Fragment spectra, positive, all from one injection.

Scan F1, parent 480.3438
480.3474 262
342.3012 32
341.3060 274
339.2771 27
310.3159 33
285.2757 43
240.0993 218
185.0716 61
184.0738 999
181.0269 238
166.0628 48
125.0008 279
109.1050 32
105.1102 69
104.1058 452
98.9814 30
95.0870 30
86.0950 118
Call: Ion C24H51NO6P+, likely [M+H]+ of C24H50NO6P; structure open. Class: Glycerophospholipids. It comes off at 426 s.
Annotated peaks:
- 86.0950 C5H12N+
- 104.1058 C5H14NO+
- 125.0008 C2H6O4P+
- 166.0628 C5H13NO3P+
- 184.0738 C5H15NO4P+
- 240.0993 C8H19NO5P+
- 341.3060 C21H41O3+ (loss of C3H10NO3P)
- 480.3474 C24H51NO6P+ precursor

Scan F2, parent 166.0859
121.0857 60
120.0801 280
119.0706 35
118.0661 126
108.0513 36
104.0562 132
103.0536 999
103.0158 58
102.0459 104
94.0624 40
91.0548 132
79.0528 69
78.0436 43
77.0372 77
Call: C9H11NO2, [M+H]+: Phenylalanine or an isomer (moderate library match). NC(Cc1ccccc1)C(=O)O. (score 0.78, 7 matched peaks). It comes off at 61 s.
Annotated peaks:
- 77.0372 C6H5+ (loss of C3H7NO2)
- 79.0528 C6H7+ (loss of C3H5NO2)
- 91.0548 C7H7+ (loss of C2H5NO2)
- 102.0459 C8H6+•
- 103.0536 C8H7+ (loss of CH5NO2)
- 118.0661 C8H8N+ (loss of CH4O2)
- 120.0801 C8H10N+ (loss of CH2O2)

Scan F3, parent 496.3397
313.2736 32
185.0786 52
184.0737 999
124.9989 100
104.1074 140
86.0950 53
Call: Lipid: LPC 16:0 (C24H50NO7P, [M+H]+). It comes off at 425 s.
Annotated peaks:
- 86.0950 C5H12N+
- 104.1074 C5H14NO+
- 124.9989 C2H6O4P+
- 184.0737 C5H15NO4P+

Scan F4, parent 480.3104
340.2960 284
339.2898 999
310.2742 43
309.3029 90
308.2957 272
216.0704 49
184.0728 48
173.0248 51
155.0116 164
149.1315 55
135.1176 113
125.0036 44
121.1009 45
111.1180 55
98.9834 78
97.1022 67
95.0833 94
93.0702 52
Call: Fragments are those of a lysophosphatidylethanolamine. Mass fits LPE 18:1, C23H46NO7P, as [M+H]+. It comes off at 403 s.
Annotated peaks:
- 93.0702 C7H9+
- 97.1022 C7H13+
- 98.9834 H4O4P+
- 121.1009 C9H13+
- 135.1176 C10H15+
- 149.1315 C11H17+
- 308.2957 C20H38NO+ (loss of C3H9O6P)
- 310.2742 C19H36NO2+ (loss of C4H11O5P)
- 339.2898 C21H39O3+ (loss of C2H8NO4P)

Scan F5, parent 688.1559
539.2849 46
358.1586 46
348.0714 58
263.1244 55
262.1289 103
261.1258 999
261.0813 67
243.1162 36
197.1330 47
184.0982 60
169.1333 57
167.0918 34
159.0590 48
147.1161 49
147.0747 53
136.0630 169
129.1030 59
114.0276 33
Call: C21H35N7O13P2S, seen as [M+H]+; assigned to 3'-Dephosphocoenzyme A, CC(C)(COP(=O)(O)OP(=O)(O)OCC1OC(n2cnc3c(N)ncnc32)C(O)C1O)C(O)C(=O)NCCC(=O)NCCS. Class: Purine nucleotides. It comes off at 152 s.
Annotated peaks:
- 147.1161 C11H15+
- 159.0590 C6H11N2OS+
Chance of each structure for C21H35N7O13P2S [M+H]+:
- 3'-Dephosphocoenzyme A, CC(C)(COP(=O)(O)OP(=O)(O)OCC1OC(n2cnc3c(N)ncnc32)C(O)C1O)C(O)C(=O)NCCC(=O)NCCS (100%)
- other (0%)

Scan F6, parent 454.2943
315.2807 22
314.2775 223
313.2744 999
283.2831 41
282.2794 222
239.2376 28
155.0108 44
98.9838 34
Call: [M+H]+ of LPE 16:0, C21H44NO7P (rule-based lipid annotation). It comes off at 394 s.
Annotated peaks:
- 155.0108 C3H8O5P+
- 282.2794 C18H36NO+ (loss of C3H9O6P)
- 313.2744 C19H37O3+ (loss of C2H8NO4P)

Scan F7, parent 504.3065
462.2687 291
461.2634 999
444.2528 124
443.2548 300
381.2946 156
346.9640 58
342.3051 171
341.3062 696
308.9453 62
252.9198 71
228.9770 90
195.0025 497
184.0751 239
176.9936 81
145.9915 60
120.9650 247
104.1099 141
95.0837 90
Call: Tentative: LPE 18:0 (C23H48NO7P, [M+Na]+). (lysophosphatidylethanolamine). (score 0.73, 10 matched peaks). It comes off at 433 s.
Annotated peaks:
- 195.0025 C3H9NaO6P+
- 341.3062 C21H41O3+ (loss of C2H7NNaO4P)
- 381.2946 C21H42NaO4+ (loss of C2H6NO3P)
- 443.2548 C21H41NaO6P+ (loss of C2H7NO)
- 461.2634 C21H43NaO7P+ (loss of C2H5N)

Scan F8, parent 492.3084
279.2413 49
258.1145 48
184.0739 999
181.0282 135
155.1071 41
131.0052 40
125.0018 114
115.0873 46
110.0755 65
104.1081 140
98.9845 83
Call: [M+H]+ of LPC 16:2, C24H46NO7P (rule-based lipid annotation). It comes off at 351 s.
Annotated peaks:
- 98.9845 H4O4P+
- 155.1071 C9H15O2+

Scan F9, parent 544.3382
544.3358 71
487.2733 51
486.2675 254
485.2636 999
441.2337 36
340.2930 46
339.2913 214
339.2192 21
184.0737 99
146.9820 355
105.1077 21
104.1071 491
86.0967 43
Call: Ion C26H52NNaO7P+, likely [M+Na]+ of C26H52NO7P; structure open. Class: Glycerophospholipids. It comes off at 409 s.
Annotated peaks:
- 86.0967 C5H12N+
- 104.1071 C5H14NO+
- 146.9820 C2H5NaO4P+
- 485.2636 C23H43NaO7P+ (loss of C3H9N)
- 544.3358 C26H52NNaO7P+ precursor

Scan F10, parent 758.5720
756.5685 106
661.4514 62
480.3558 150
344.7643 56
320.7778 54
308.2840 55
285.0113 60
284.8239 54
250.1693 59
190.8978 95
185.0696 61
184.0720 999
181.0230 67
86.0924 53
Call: Fragments are those of a phosphatidylcholine. Mass fits PC 34:2, C42H80NO8P, as [M+H]+. It comes off at 594 s.
Annotated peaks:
- 184.0720 C5H15NO4P+

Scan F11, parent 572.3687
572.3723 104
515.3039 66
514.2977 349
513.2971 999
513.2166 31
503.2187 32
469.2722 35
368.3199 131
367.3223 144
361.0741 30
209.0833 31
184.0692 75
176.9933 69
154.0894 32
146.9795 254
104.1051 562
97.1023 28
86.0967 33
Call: Ion C28H56NNaO7P+, likely [M+Na]+ of C28H56NO7P; structure open. Class: Glycerophospholipids. It comes off at 449 s.
Annotated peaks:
- 513.2971 C25H47NaO7P+ (loss of C3H9N)
- 572.3723 C28H56NNaO7P+ precursor

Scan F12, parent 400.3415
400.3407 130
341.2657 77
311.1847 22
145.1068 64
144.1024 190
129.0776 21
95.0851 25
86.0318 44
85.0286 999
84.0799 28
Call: Lipid: CAR 16:0 (C23H45NO4, [M+H]+). It comes off at 456 s.
Annotated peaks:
- 85.0286 C4H5O2+
- 144.1024 C7H14NO2+
- 341.2657 C20H37O4+ (loss of C3H9N)
- 400.3407 C23H46NO4+ precursor

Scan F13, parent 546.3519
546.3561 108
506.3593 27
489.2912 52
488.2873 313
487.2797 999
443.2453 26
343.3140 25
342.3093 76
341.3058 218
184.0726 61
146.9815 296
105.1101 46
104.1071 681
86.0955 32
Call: [M+Na]+ of LPC 18:0, C26H54NO7P; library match, given at the level the spectrum supports. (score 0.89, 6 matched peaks). It comes off at 441 s.
Annotated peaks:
- 86.0955 C5H12N+
- 104.1071 C5H14NO+
- 146.9815 C2H5NaO4P+
- 341.3058 C21H41O3+
- 487.2797 C23H45NaO7P+ (loss of C3H9N)
- 546.3561 C26H54NNaO7P+ precursor

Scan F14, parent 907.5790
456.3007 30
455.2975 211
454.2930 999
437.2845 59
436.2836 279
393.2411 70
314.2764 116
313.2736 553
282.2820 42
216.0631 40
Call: The ion is C42H89N2O14P2+. It comes off at 396 s.
Annotated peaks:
- 216.0631 C5H15NO6P+

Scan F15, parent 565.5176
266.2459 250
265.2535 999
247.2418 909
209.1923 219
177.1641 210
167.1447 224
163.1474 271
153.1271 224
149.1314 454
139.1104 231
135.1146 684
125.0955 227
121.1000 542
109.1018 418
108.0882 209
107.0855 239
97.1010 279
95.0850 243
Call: The ion is C36H69O4+. Class: Fatty Acyls. It comes off at 527 s.
Annotated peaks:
- 95.0850 C7H11+
- 97.1010 C7H13+
- 107.0855 C8H11+
- 109.1018 C8H13+
- 121.1000 C9H13+
- 125.0955 C8H13O+
- 139.1104 C9H15O+
- 149.1314 C11H17+
- 153.1271 C10H17O+
- 163.1474 C12H19+
- 177.1641 C13H21+
- 247.2418 C18H31+
- 265.2535 C18H33O+

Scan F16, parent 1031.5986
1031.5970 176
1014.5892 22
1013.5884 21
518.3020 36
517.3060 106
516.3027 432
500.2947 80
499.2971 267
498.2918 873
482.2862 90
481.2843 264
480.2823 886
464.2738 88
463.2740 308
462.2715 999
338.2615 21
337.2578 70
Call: The ion is C52H91N2O14S2+. Class: Steroids and steroid derivatives. It comes off at 278 s.

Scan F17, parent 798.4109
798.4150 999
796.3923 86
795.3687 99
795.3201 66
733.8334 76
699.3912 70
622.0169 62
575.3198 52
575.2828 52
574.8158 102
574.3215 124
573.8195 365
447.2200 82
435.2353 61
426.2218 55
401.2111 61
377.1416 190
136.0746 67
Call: Unknown. It comes off at 190 s.

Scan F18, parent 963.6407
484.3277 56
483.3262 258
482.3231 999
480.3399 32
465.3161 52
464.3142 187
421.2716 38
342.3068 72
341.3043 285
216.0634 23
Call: The ion is C46H97N2O14P2+. Class: Glycerophospholipids. It comes off at 433 s.
Annotated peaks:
- 341.3043 C21H41O3+

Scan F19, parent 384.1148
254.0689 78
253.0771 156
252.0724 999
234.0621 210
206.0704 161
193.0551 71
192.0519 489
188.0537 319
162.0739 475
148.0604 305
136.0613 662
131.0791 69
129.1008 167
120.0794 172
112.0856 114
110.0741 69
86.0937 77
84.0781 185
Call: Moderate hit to S-N6-succinyladenosine, O=C(O)CC(Nc1ncnc2c1ncn2C1OC(CO)C(O)C1O)C(=O)O; C14H17N5O8 as [M+H]+. The formula is firmer than the structure. (Nucleosides, nucleotides, and analogues / Purine nucleosides). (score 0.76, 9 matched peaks). It comes off at 145 s.
Annotated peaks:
- 192.0519 C7H6N5O2+ (loss of C7H12O6)
- 206.0704 C13H8N3+ (loss of CH10N2O8)
- 252.0724 C9H10N5O4+ (loss of C5H8O4)

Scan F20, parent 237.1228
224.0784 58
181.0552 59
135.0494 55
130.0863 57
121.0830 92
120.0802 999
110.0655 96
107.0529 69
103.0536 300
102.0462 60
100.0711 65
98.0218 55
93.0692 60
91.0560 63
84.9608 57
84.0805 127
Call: Ion C12H17N2O3+, likely [M+H]+ of C12H16N2O3; structure open. Class: Carboxylic acids and derivatives. It comes off at 122 s.
Annotated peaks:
- 84.0805 C5H10N+ (loss of C7H7NO3)
- 93.0692 C7H9+ (loss of C5H8N2O3)
- 103.0536 C8H7+ (loss of C4H10N2O3)
- 120.0802 C8H10N+ (loss of C4H7NO3)
- 130.0863 C6H12NO2+ (loss of C6H5NO)

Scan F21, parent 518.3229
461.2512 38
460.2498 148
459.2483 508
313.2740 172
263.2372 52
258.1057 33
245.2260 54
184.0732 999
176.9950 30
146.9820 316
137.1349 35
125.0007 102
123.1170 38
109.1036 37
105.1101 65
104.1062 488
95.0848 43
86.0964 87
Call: The ion is C24H50NNaO7P+. Class: Glycerophospholipids. It comes off at 407 s.
Annotated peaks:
- 86.0964 C5H12N+
- 95.0848 C7H11+
- 104.1062 C5H14NO+
- 146.9820 C2H5NaO4P+
- 245.2260 C18H29+
- 263.2372 C18H31O+
- 313.2740 C19H37O3+
- 459.2483 C21H41NaO7P+ (loss of C3H9N)

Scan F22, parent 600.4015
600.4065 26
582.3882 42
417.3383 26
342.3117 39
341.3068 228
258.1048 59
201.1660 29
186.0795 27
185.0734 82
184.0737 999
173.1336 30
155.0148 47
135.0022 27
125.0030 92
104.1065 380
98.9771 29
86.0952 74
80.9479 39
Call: lysophosphatidylcholine; LPC 24:4; C32H58NO7P; [M+H]+. It comes off at 448 s.
Annotated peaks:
- 86.0952 C5H12N+
- 104.1065 C5H14NO+
- 184.0737 C5H15NO4P+
- 582.3882 C32H57NO6P+ (loss of H2O)
- 600.4065 C32H59NO7P+ precursor

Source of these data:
Source: Mus musculus
MS platform: maXis
Preparation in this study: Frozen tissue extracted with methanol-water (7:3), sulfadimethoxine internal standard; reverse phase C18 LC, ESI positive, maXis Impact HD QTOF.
Sample: health: healthy; treatment: gavage of Taurocholic acid; method: C18 reverse phase, ESI positive, maXis Impact HD; background: antibiotic treated (ampicillin, vancomycin, neomycin, metronidazole); material: stomach; extract: methanol-water (7:3)
Data set: Antibiotic Mice All Tissue
Repository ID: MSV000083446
